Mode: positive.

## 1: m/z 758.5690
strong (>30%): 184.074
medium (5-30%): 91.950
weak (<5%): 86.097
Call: phosphatidylcholine; PC 34:2; C42H80NO8P; [M+H]+. Sum composition; the individual chains are not resolved. Eluted at 1012 s. Energy setting: 27.5.
Assigned peaks: 184.074 = C5H15NO4P+

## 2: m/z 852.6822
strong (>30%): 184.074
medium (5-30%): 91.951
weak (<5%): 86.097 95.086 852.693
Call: [M+H]+ of PC O-42:4, C50H94NO7P (rule-based lipid annotation). Only the total of carbons and double bonds is known. Eluted at 1013 s. Energy setting: 27.5.
Assigned peaks: 86.097 = C5H12N+; 184.074 = C5H15NO4P+; 852.693 = precursor

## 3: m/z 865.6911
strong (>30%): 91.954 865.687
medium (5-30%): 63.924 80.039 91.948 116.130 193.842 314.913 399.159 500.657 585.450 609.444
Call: Not annotated. Eluted at 1031 s. Energy setting: 27.5.

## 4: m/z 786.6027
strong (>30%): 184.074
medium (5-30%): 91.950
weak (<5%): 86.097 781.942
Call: phosphatidylcholine; PC 36:2; C44H84NO8P; [M+H]+. Eluted at 1033 s. Energy setting: 27.5.
Assigned peaks: 184.074 = C5H15NO4P+

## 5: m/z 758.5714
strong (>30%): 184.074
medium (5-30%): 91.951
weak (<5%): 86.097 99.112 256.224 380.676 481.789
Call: phosphatidylcholine; PC 34:2; C42H80NO8P; [M+H]+. Sum composition; the individual chains are not resolved. Eluted at 1033 s. Energy setting: 27.5.
Assigned peaks: 184.074 = C5H15NO4P+

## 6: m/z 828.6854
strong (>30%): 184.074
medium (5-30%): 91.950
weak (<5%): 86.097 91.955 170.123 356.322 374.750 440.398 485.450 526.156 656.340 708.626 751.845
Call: Level 3: PC O-40:2 | C48H94NO7P | [M+H]+. Only the total of carbons and double bonds is known. Eluted at 1035 s. Energy setting: 27.5.
Assigned peaks: 184.074 = C5H15NO4P+

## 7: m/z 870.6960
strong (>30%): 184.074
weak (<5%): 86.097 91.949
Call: Fragments are those of a phosphatidylcholine. Mass fits PC 42:2, C50H96NO8P, as [M+H]+. Sum composition; the individual chains are not resolved. Eluted at 1049 s. Energy setting: 27.5.
Assigned peaks: 86.097 = C5H12N+; 184.074 = C5H15NO4P+

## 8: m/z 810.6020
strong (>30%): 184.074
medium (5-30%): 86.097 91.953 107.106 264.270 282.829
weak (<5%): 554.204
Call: [M+H]+ of PC 38:4, C46H84NO8P (rule-based lipid annotation). Sum composition; the individual chains are not resolved. Eluted at 1051 s. Energy setting: 27.5.
Assigned peaks: 86.097 = C5H12N+; 184.074 = C5H15NO4P+; 264.270 = C18H34N+

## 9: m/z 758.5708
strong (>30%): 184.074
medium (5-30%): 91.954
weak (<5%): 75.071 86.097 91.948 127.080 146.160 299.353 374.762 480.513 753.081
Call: [M+H]+ of PC 34:2, C42H80NO8P (rule-based lipid annotation). Sum composition; the individual chains are not resolved. Eluted at 1056 s. Energy setting: 27.5.
Assigned peaks: 184.074 = C5H15NO4P+

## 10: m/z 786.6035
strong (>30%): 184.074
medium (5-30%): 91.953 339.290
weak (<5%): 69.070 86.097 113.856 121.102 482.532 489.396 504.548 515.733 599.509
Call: PC 36:2, C44H84NO8P, [M+H]+; phosphatidylcholine by its class-specific fragments. Eluted at 1056 s. Energy setting: 27.5.
Assigned peaks: 86.097 = C5H12N+; 184.074 = C5H15NO4P+; 339.290 = C21H39O3+

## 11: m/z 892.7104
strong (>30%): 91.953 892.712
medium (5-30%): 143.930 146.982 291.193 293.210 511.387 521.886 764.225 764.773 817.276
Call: No confident match or formula. Eluted at 1056 s. Energy setting: 27.5.

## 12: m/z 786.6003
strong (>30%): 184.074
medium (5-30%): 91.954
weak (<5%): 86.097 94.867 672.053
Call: [M+H]+ of PC 36:2, C44H84NO8P (rule-based lipid annotation). Only the total of carbons and double bonds is known. Eluted at 1079 s. Energy setting: 27.5.
Assigned peaks: 184.074 = C5H15NO4P+

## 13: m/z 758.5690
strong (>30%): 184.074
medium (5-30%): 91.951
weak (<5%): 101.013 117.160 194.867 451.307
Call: Lipid: PC 34:2 (C42H80NO8P, [M+H]+). Only the total of carbons and double bonds is known. Eluted at 1079 s. Energy setting: 27.5.
Assigned peaks: 184.074 = C5H15NO4P+

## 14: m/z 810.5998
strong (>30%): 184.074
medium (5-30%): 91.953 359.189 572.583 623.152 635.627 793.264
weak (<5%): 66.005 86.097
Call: phosphatidylcholine; PC 38:4; C46H84NO8P; [M+H]+. Eluted at 1080 s. Energy setting: 27.5.
Assigned peaks: 86.097 = C5H12N+; 184.074 = C5H15NO4P+; 572.583 = C39H74NO+

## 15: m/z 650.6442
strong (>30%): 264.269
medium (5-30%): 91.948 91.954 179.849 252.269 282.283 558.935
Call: ceramide; Cer 18:1;O2/24:0; C42H83NO3; [M+H]+. Double-bond positions are not determined. Eluted at 1085 s. Energy setting: 27.5.
Assigned peaks: 252.269 = C17H34N+; 264.269 = C18H34N+

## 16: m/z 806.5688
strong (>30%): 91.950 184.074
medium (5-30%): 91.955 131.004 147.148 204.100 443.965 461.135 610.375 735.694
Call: Fragments are those of a phosphatidylcholine. Mass fits PC 38:6, C46H80NO8P, as [M+H]+. Only the total of carbons and double bonds is known. Eluted at 1085 s. Energy setting: 27.5.
Assigned peaks: 184.074 = C5H15NO4P+

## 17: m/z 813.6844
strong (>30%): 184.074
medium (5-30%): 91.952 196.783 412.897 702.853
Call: sphingomyelin; SM 42:2;O2; C47H93N2O6P; [M+H]+. Eluted at 1087 s. Energy setting: 27.5.
Assigned peaks: 184.074 = C5H15NO4P+

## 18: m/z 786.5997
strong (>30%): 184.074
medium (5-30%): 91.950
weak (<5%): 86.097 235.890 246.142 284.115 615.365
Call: Level 3: PC 36:2 | C44H84NO8P | [M+H]+. Eluted at 1102 s. Energy setting: 27.5.
Assigned peaks: 184.074 = C5H15NO4P+

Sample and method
Organism: Mus musculus
Instrument: Thermo Q Exactive Orbitrap
Study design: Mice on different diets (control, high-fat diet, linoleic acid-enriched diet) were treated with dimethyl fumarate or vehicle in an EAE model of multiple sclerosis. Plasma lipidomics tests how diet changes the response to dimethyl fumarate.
Sample metadata: material: blood plasma; medium: control diet; treatment: vehicle; diet: ctrl; sample source: Plasma
Title: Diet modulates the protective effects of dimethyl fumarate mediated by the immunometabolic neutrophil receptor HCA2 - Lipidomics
